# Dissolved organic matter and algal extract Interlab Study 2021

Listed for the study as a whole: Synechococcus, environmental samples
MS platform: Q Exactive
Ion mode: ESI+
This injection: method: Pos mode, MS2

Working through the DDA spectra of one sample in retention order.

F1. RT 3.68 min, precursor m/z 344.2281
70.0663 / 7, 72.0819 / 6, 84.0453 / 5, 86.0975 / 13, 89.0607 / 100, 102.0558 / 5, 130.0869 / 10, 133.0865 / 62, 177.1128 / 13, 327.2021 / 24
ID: Best structure, with high confidence: heptaethylene glycol, OCCOCCOCCOCCOCCOCCOCCO (C14H30O8, [M+NH4]+). Class: Organooxygen compounds.
Possible structures for C14H30O8 [M+NH4]+ (probability): heptaethylene glycol, OCCOCCOCCOCCOCCOCCOCCO 0.91; something else 0.09
Peak formulas, by exact mass: 177.1128 = C8H17O4+ from *CCOCCOCCOCCO; 89.0607 = C4H9O2+ from *CCOCCO

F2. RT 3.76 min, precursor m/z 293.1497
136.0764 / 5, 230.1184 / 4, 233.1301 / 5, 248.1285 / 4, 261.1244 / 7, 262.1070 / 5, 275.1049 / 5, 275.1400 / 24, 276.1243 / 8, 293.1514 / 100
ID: The ion is C15H21N2O4+.
Possible structures for C15H20N2O4 [M+H]+ (probability): Epiderstatin, CC1CC(C)C(O)=NC1=CC(=O)CC1CC(=O)N=C(O)C1 0.26; Fusarochromanone, CC1(C)CC(=O)c2c(ccc(C(=O)CC(N)CO)c2N)O1 0.09; Bripiodionen, CC(C)C1OC(=C2C(=O)C(CC(N)=O)N=C2O)C=CC1C 0.06; something else 0.59
Peak formulas, by exact mass: 293.1514 = C15H21N2O4+ (precursor); 276.1243 = C15H18NO4+ loss of NH3; 275.1400 = C15H19N2O3+ loss of H2O; 261.1244 = C14H17N2O3+ loss of CH4O; 233.1301 = C13H17N2O2+ loss of C2H4O2; 230.1184 = C14H16NO2+ loss of CH5NO2; 136.0764 = C8H10NO+

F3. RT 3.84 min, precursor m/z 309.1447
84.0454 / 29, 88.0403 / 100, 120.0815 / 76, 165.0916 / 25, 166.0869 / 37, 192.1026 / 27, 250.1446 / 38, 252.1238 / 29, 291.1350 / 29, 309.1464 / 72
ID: The ion is C15H21N2O5+.
Peak formulas, by exact mass: 309.1464 = C15H21N2O5+ (precursor); 291.1350 = C15H19N2O4+ loss of H2O; 252.1238 = C13H18NO4+ loss of C2H3NO; 250.1446 = C14H20NO3+ loss of CHNO2; 192.1026 = C11H14NO2+; 166.0869 = C9H12NO2+; 165.0916 = C10H13O2+; 120.0815 = C8H10N+; 88.0403 = C3H6NO2+; 84.0454 = C4H6NO+

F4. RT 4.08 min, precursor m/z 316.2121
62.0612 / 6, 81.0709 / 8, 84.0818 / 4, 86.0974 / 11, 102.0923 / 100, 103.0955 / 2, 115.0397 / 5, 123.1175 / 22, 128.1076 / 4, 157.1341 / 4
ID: Likely formula C16H29NO5 ([M+H]+, ion C16H30NO5+). Class: Fatty Acyls.
Possible structures for C16H29NO5 [M+H]+ (probability): COC(=O)CCC(=O)OCCN1C(C)(C)CC(O)CC1(C)C 0.10; CC1(C)CC(OC(=O)CCCC(=O)O)CC(C)(C)N1CCO (in silico) 0.04; COC(=O)CCC(=O)OC1CC(C)(C)N(CCO)C(C)(C)C1 (in silico) 0.04; something else 0.82
Peak formulas, by exact mass: 123.1175 = C9H15+; 115.0397 = C5H7O3+; 102.0923 = C5H12NO+; 86.0974 = C5H12N+; 84.0818 = C5H10N+; 81.0709 = C6H9+; 62.0612 = C2H8NO+

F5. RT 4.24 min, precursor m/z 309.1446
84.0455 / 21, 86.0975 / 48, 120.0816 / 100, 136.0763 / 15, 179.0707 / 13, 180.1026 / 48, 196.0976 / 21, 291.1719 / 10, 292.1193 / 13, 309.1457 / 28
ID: Likely formula C15H20N2O5 ([M+H]+, ion C15H21N2O5+). Class: Carboxylic acids and derivatives.
Possible structures for C15H20N2O5 [M+H]+ (probability): COC(=O)C(Cc1ccccc1)NC(=O)CCC(N)C(=O)O (in silico) 0.15; something else 0.85
Peak formulas, by exact mass: 309.1457 = C15H21N2O5+ (precursor); 292.1193 = C15H18NO5+ loss of NH3; 196.0976 = C10H14NO3+; 180.1026 = C10H14NO2+; 179.0707 = C10H11O3+; 136.0763 = C8H10NO+; 120.0816 = C8H10N+; 86.0975 = C5H12N+; 84.0455 = C4H6NO+

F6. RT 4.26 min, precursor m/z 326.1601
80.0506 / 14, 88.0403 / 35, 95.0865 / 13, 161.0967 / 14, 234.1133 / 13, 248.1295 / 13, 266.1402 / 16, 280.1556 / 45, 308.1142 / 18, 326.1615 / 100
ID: Likely formula C16H23NO6 ([M+H]+, ion C16H24NO6+). Class: Carboxylic acids and derivatives.
Peak formulas, by exact mass: 326.1615 = C16H24NO6+ (precursor); 280.1556 = C15H22NO4+ loss of CH2O2; 266.1402 = C14H20NO4+ loss of C2H4O2; 248.1295 = C14H18NO3+ loss of C2H6O3; 234.1133 = C13H16NO3+ loss of C3H8O3; 161.0967 = C11H13O+; 95.0865 = C7H11+; 88.0403 = C3H6NO2+; 80.0506 = C5H6N+

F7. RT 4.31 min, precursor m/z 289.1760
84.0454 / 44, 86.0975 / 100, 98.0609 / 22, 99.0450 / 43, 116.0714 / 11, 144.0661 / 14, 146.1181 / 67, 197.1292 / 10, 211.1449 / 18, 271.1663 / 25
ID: Likely formula C13H24N2O5 ([M+H]+, ion C13H25N2O5+). Class: Carboxylic acids and derivatives.
Peak formulas, by exact mass: 271.1663 = C13H23N2O4+ loss of H2O; 211.1449 = C11H19N2O2+ loss of C2H6O3; 197.1292 = C10H17N2O2+ loss of C3H8O3; 146.1181 = C7H16NO2+; 144.0661 = C6H10NO3+; 116.0714 = C5H10NO2+; 99.0450 = C5H7O2+; 98.0609 = C5H8NO+; 86.0975 = C5H12N+; 84.0454 = C4H6NO+

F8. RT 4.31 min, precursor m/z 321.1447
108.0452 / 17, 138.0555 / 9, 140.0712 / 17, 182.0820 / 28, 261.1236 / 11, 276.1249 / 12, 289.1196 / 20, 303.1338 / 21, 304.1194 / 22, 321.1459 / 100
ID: The ion is C16H21N2O5+.
Peak formulas, by exact mass: 321.1459 = C16H21N2O5+ (precursor); 304.1194 = C16H18NO5+ loss of NH3; 289.1196 = C15H17N2O4+ loss of CH4O; 276.1249 = C15H18NO4+ loss of CH3NO; 182.0820 = C9H12NO3+; 140.0712 = C7H10NO2+; 138.0555 = C7H8NO2+; 108.0452 = C6H6NO+

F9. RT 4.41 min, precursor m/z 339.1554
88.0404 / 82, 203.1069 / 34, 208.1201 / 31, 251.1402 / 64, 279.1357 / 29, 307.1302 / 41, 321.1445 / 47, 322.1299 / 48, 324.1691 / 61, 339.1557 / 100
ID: The ion is C16H23N2O6+.
Peak formulas, by exact mass: 339.1557 = C16H23N2O6+ (precursor); 322.1299 = C16H20NO6+ loss of NH3; 307.1302 = C15H19N2O5+ loss of CH4O; 279.1357 = C14H19N2O4+ loss of C2H4O2; 251.1402 = C13H19N2O3+ loss of C3H4O3; 208.1201 = C8H18NO5+; 88.0404 = C3H6NO2+

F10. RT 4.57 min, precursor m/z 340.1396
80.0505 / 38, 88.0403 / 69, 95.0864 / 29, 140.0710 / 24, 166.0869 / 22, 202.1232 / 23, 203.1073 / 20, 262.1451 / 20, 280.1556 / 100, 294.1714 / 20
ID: The ion is C16H22NO7+.
Peak formulas, by exact mass: 262.1451 = C15H20NO3+ loss of CH2O4; 203.1073 = C13H15O2+; 202.1232 = C13H16NO+; 166.0869 = C9H12NO2+; 140.0710 = C7H10NO2+; 95.0864 = C7H11+; 88.0403 = C3H6NO2+; 80.0505 = C5H6N+

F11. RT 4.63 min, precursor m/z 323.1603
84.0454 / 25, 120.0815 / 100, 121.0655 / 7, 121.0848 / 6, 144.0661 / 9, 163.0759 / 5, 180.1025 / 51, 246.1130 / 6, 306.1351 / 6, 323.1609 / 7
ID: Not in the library, but it fragments like 3-hydroxypentanoyl phenylalanine (CCC(O)CC(=O)NC(Cc1ccccc1)C(=O)O) offset by +57.0215 = +C2H3NO. Ion C16H23N2O5+, neutral C16H22N2O5. The scaffold is a hypothesis.
Peak formulas, by exact mass: 323.1609 = C16H23N2O5+ (precursor); 180.1025 = C10H14NO2+; 163.0759 = C10H11O2+; 144.0661 = C6H10NO3+; 121.0655 = C8H9O+; 120.0815 = C8H10N+

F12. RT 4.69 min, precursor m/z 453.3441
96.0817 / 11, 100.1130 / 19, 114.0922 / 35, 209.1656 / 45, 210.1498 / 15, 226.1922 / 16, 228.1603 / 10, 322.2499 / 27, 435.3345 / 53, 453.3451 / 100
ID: The ion is C24H45N4O4+. Class: Lactams.
Peak formulas, by exact mass: 453.3451 = C24H45N4O4+ (precursor); 435.3345 = C24H43N4O3+ loss of H2O; 228.1603 = C12H22NO3+; 226.1922 = C12H24N3O+; 210.1498 = C12H20NO2+; 209.1656 = C12H21N2O+; 114.0922 = C6H12NO+; 100.1130 = C6H14N+; 96.0817 = C6H10N+

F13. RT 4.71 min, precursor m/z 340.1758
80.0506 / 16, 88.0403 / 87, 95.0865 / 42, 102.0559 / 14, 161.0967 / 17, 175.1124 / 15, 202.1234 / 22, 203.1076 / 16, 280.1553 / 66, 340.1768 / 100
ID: Likely formula C17H25NO6 ([M+H]+, ion C17H26NO6+). Class: Carboxylic acids and derivatives.
Peak formulas, by exact mass: 340.1768 = C17H26NO6+ (precursor); 280.1553 = C15H22NO4+ loss of C2H4O2; 203.1076 = C13H15O2+; 202.1234 = C13H16NO+; 175.1124 = C12H15O+; 161.0967 = C11H13O+; 102.0559 = C4H8NO2+; 95.0865 = C7H11+; 88.0403 = C3H6NO2+; 80.0506 = C5H6N+

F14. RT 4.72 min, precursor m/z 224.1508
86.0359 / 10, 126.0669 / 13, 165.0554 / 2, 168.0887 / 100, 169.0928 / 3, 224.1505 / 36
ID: Likely formula C10H17N5O ([M+H]+, ion C10H18N5O+). Class: Triazines.
Possible structures for C10H17N5O [M+H]+ (probability): CC(C)(C)Nc1nc(NC2CC2)nc(=O)[nH]1 0.49; C=CCOc1nc(N)nc(NC(C)(C)C)n1 (in silico) 0.04; something else 0.47
Peak formulas, by exact mass: 224.1505 = C10H18N5O+ (precursor); 168.0887 = C6H10N5O+ loss of C4H8; 126.0669 = C5H8N3O+ loss of C5H10N2

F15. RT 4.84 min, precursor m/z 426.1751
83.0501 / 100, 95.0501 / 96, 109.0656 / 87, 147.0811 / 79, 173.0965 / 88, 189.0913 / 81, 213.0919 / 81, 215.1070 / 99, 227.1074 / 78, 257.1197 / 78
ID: The ion is C20H28NO9+.
Peak formulas, by exact mass: 257.1197 = C16H17O3+; 227.1074 = C15H15O2+; 213.0919 = C14H13O2+; 189.0913 = C12H13O2+; 173.0965 = C12H13O+; 147.0811 = C10H11O+; 109.0656 = C7H9O+; 95.0501 = C6H7O+; 83.0501 = C5H7O+

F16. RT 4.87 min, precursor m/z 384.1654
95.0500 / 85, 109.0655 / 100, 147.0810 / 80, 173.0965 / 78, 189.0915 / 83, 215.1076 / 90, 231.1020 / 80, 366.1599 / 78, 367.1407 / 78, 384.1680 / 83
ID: The ion is C18H26NO8+.
Peak formulas, by exact mass: 384.1680 = C18H26NO8+ (precursor); 367.1407 = C18H23O8+ loss of NH3; 215.1076 = C14H15O2+; 189.0915 = C12H13O2+; 173.0965 = C12H13O+; 147.0810 = C10H11O+; 109.0655 = C7H9O+; 95.0500 = C6H7O+

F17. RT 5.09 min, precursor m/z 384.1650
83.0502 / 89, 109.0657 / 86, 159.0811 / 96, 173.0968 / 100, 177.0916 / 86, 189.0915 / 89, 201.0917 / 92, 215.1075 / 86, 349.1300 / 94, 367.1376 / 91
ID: The ion is C18H26NO8+.
Peak formulas, by exact mass: 349.1300 = C18H21O7+ loss of H2O + NH3; 215.1075 = C14H15O2+; 201.0917 = C13H13O2+; 189.0915 = C12H13O2+; 177.0916 = C11H13O2+; 173.0968 = C12H13O+; 159.0811 = C11H11O+; 109.0657 = C7H9O+; 83.0502 = C5H7O+

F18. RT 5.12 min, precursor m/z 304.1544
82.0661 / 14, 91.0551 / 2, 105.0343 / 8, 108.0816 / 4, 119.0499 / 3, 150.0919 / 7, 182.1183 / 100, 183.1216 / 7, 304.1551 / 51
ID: Level 2: Cocaine | C17H21NO4 | [M+H]+ | COC(=O)C1C(OC(=O)c2ccccc2)CC2CCC1N2C. (Benzene and substituted derivatives).
Peak formulas, by exact mass: 304.1551 = C17H22NO4+ (precursor); 182.1183 = C10H16NO2+ from *C1CC2CCC(C1C(=O)OC)N2C; 150.0919 = C9H12NO+; 119.0499 = C8H7O+; 108.0816 = C7H10N+; 105.0343 = C7H5O+ benzoyl; 91.0551 = C7H7+; 82.0661 = C5H8N+

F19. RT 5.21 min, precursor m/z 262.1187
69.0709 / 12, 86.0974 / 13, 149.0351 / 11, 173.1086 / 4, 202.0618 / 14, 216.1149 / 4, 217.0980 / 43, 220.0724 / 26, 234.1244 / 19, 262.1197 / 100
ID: Imazapyr, C13H15N3O3, [M+H]+, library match (level 2). SMILES CC(C)C1(C)N=C(c2ncccc2C(=O)O)NC1=O.
Peak formulas, by exact mass: 262.1197 = C13H16N3O3+ (precursor); 234.1244 = C12H16N3O2+ loss of CO; 220.0724 = C10H10N3O3+ loss of C3H6; 217.0980 = C12H13N2O2+ loss of CH3NO; 216.1149 = C12H14N3O+ loss of CH2O2; 202.0618 = C10H8N3O2+ loss of C3H8O; 173.1086 = C11H13N2+ loss of C2H3NO3; 149.0351 = C7H5N2O2+; 86.0974 = C5H12N+; 69.0709 = C5H9+

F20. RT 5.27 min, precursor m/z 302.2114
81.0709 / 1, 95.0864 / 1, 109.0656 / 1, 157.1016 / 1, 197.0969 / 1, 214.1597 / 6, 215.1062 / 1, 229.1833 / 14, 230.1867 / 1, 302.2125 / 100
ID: The ion is C19H28NO2+.
Peak formulas, by exact mass: 302.2125 = C19H28NO2+ (precursor); 229.1833 = C16H23N+•; 214.1597 = C15H20N+ loss of C4H8O2; 157.1016 = C12H13+; 109.0656 = C7H9O+; 95.0864 = C7H11+; 81.0709 = C6H9+

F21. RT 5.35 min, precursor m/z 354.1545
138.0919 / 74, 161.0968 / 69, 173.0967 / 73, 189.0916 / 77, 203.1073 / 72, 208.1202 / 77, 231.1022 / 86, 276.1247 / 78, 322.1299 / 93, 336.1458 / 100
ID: The ion is C17H24NO7+.
Peak formulas, by exact mass: 336.1458 = C17H22NO6+ loss of H2O; 322.1299 = C16H20NO6+ loss of CH4O; 276.1247 = C15H18NO4+ loss of C2H6O3; 231.1022 = C14H15O3+; 208.1202 = C8H18NO5+; 203.1073 = C13H15O2+; 189.0916 = C12H13O2+; 173.0967 = C12H13O+; 161.0968 = C11H13O+

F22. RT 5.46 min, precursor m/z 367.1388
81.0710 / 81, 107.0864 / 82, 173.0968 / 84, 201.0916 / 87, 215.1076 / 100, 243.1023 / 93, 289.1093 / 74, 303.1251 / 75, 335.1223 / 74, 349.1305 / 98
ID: Likely formula C18H22O8 ([M+H]+, ion C18H23O8+).
Peak formulas, by exact mass: 349.1305 = C18H21O7+ loss of H2O; 303.1251 = C17H19O5+ loss of CH2O2 + H2O; 289.1093 = C16H17O5+ loss of C2H6O3; 243.1023 = C15H15O3+; 215.1076 = C14H15O2+; 201.0916 = C13H13O2+; 173.0968 = C12H13O+; 107.0864 = C8H11+; 81.0710 = C6H9+

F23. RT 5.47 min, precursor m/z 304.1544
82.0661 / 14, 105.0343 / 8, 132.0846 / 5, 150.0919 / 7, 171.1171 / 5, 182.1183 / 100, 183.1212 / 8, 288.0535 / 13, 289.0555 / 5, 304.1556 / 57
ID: Likely formula C17H21NO4 ([M+H]+, ion C17H22NO4+). Class: Benzene and substituted derivatives.
Peak formulas, by exact mass: 304.1556 = C17H22NO4+ (precursor); 182.1183 = C10H16NO2+; 171.1171 = C13H15+; 150.0919 = C9H12NO+; 105.0343 = C7H5O+; 82.0661 = C5H8N+

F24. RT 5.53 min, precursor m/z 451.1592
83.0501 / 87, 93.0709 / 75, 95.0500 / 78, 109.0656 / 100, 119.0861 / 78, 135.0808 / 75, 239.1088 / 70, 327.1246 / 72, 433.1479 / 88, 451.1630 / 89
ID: Likely formula C22H26O10 ([M+H]+, ion C22H27O10+).
Peak formulas, by exact mass: 451.1630 = C22H27O10+ (precursor); 327.1246 = C19H19O5+; 239.1088 = C16H15O2+; 119.0861 = C9H11+; 109.0656 = C7H9O+; 95.0500 = C6H7O+; 93.0709 = C7H9+; 83.0501 = C5H7O+

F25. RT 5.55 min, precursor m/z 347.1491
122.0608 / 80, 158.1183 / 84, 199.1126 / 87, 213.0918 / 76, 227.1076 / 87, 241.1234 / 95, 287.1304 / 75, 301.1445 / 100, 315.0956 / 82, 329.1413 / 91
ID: The ion is C19H23O6+.
Peak formulas, by exact mass: 329.1413 = C19H21O5+ loss of H2O; 301.1445 = C18H21O4+ loss of CH2O2; 287.1304 = C17H19O4+ loss of C2H4O2; 241.1234 = C16H17O2+; 227.1076 = C15H15O2+; 213.0918 = C14H13O2+; 199.1126 = C14H15O+

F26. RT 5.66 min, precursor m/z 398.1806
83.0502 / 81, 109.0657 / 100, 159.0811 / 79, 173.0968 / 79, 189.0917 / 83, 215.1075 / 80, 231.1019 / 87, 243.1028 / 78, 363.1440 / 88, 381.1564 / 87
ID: Likely formula C19H24O8 ([M+NH4]+, ion C19H28NO8+).
Peak formulas, by exact mass: 381.1564 = C19H25O8+ loss of NH3; 215.1075 = C14H15O2+; 189.0917 = C12H13O2+; 173.0968 = C12H13O+; 159.0811 = C11H11O+; 109.0657 = C7H9O+; 83.0502 = C5H7O+

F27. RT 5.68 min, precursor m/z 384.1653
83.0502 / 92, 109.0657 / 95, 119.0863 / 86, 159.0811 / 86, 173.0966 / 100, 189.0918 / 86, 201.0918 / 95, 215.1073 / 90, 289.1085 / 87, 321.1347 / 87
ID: The ion is C18H26NO8+.
Peak formulas, by exact mass: 321.1347 = C17H21O6+ loss of CH5NO2; 289.1085 = C16H17O5+ loss of C2H9NO3; 215.1073 = C14H15O2+; 201.0918 = C13H13O2+; 189.0918 = C12H13O2+; 173.0966 = C12H13O+; 159.0811 = C11H11O+; 119.0863 = C9H11+; 109.0657 = C7H9O+; 83.0502 = C5H7O+

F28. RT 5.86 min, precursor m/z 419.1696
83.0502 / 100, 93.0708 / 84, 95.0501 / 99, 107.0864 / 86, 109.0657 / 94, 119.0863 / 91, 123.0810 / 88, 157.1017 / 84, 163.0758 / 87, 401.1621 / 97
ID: The ion is C22H27O8+.
Peak formulas, by exact mass: 401.1621 = C22H25O7+ loss of H2O; 163.0758 = C10H11O2+; 157.1017 = C12H13+; 119.0863 = C9H11+; 109.0657 = C7H9O+; 107.0864 = C8H11+; 95.0501 = C6H7O+; 93.0708 = C7H9+; 83.0502 = C5H7O+

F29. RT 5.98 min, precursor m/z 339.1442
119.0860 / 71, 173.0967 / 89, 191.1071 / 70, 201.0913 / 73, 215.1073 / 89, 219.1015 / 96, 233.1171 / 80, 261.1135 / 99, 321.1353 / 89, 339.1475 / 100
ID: The ion is C17H23O7+.
Peak formulas, by exact mass: 339.1475 = C17H23O7+ (precursor); 321.1353 = C17H21O6+ loss of H2O; 261.1135 = C15H17O4+ loss of C2H6O3; 215.1073 = C14H15O2+; 191.1071 = C12H15O2+; 173.0967 = C12H13O+; 119.0860 = C9H11+

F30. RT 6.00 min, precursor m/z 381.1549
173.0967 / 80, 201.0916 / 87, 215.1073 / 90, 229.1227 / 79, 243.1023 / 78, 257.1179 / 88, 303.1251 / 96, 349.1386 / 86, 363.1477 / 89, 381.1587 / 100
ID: Likely formula C19H24O8 ([M+H]+, ion C19H25O8+).
Peak formulas, by exact mass: 381.1587 = C19H25O8+ (precursor); 303.1251 = C17H19O5+ loss of C2H6O3; 243.1023 = C15H15O3+; 215.1073 = C14H15O2+; 201.0916 = C13H13O2+; 173.0967 = C12H13O+

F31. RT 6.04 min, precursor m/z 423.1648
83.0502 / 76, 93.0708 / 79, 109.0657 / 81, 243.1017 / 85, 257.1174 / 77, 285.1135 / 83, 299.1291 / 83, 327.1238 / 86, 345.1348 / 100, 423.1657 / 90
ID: The ion is C21H27O9+.
Peak formulas, by exact mass: 423.1657 = C21H27O9+ (precursor); 345.1348 = C19H21O6+ loss of C2H6O3; 299.1291 = C18H19O4+; 285.1135 = C17H17O4+; 109.0657 = C7H9O+; 93.0708 = C7H9+; 83.0502 = C5H7O+

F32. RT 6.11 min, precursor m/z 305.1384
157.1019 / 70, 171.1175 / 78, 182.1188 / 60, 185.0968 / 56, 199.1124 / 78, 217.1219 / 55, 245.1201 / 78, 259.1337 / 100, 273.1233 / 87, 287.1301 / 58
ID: The ion is C17H21O5+.
Peak formulas, by exact mass: 287.1301 = C17H19O4+ loss of H2O; 259.1337 = C16H19O3+ loss of CH2O2; 199.1124 = C14H15O+; 185.0968 = C13H13O+; 171.1175 = C13H15+; 157.1019 = C12H13+

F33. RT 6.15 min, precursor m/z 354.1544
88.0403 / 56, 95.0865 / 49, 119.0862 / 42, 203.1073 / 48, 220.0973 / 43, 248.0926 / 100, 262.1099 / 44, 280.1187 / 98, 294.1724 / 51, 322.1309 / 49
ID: The ion is C17H24NO7+.
Peak formulas, by exact mass: 322.1309 = C16H20NO6+ loss of CH4O; 262.1099 = C14H16NO4+ loss of C3H8O3; 248.0926 = C13H14NO4+; 220.0973 = C12H14NO3+; 203.1073 = C13H15O2+; 119.0862 = C9H11+; 95.0865 = C7H11+; 88.0403 = C3H6NO2+

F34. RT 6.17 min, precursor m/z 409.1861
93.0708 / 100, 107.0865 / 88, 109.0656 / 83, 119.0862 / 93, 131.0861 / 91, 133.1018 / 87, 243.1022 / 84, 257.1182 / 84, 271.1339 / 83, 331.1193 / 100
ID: The ion is C21H29O8+. This ion alone may not settle the call.
Peak formulas, by exact mass: 331.1193 = C18H19O6+ loss of C3H10O2; 271.1339 = C17H19O3+; 257.1182 = C16H17O3+; 243.1022 = C15H15O3+; 131.0861 = C10H11+; 119.0862 = C9H11+; 109.0656 = C7H9O+; 107.0865 = C8H11+; 93.0708 = C7H9+

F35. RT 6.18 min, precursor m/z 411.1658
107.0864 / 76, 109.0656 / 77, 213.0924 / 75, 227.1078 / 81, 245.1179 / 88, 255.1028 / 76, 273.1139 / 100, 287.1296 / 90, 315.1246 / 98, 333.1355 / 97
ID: Likely formula C20H26O9 ([M+H]+, ion C20H27O9+).
Peak formulas, by exact mass: 333.1355 = C18H21O6+ loss of C2H6O3; 315.1246 = C18H19O5+ loss of C2H8O4; 287.1296 = C17H19O4+; 273.1139 = C16H17O4+; 245.1179 = C15H17O3+; 227.1078 = C15H15O2+; 213.0924 = C14H13O2+; 109.0656 = C7H9O+; 107.0864 = C8H11+

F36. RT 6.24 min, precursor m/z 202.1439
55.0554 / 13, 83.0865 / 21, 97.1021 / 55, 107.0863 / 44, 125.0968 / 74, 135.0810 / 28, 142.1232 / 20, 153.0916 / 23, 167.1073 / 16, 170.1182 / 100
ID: Likely formula C10H19NO3 ([M+H]+, ion C10H20NO3+). Class: Fatty Acyls.
Possible structures for C10H19NO3 [M+H]+ (probability): methyl 9-amino-9-oxononanoate, COC(=O)CCCCCCCC(N)=O 0.42; 10-amino-10-oxodecanoic acid, NC(=O)CCCCCCCCC(=O)O 0.03; 8-amino-3,6-dimethyl-8-oxooctanoic acid, CC(CCC(C)CC(=O)O)CC(N)=O 0.03; something else 0.52
Peak formulas, by exact mass: 170.1182 = C9H16NO2+ loss of CH4O; 167.1073 = C10H15O2+ loss of H2O + NH3; 153.0916 = C9H13O2+ loss of CH7NO; 142.1232 = C8H16NO+ loss of C2H4O2; 125.0968 = C8H13O+ loss of C2H7NO2; 107.0863 = C8H11+ loss of C2H9NO3; 97.1021 = C7H13+; 83.0865 = C6H11+; 55.0554 = C4H7+

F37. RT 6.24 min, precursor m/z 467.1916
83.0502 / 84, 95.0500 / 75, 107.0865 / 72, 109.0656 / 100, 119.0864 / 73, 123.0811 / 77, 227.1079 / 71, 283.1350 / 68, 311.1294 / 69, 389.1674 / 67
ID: The ion is C23H31O10+.
Peak formulas, by exact mass: 283.1350 = C18H19O3+; 227.1079 = C15H15O2+; 119.0864 = C9H11+; 109.0656 = C7H9O+; 107.0865 = C8H11+; 95.0500 = C6H7O+; 83.0502 = C5H7O+

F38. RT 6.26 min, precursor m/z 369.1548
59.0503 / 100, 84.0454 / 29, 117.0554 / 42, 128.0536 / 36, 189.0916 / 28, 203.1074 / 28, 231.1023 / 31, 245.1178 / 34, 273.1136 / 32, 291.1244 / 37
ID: Likely formula C18H24O8 ([M+H]+, ion C18H25O8+).
Peak formulas, by exact mass: 291.1244 = C16H19O5+ loss of C2H6O3; 273.1136 = C16H17O4+ loss of C2H8O4; 231.1023 = C14H15O3+; 203.1074 = C13H15O2+; 189.0916 = C12H13O2+; 117.0554 = C5H9O3+; 59.0503 = C3H7O+
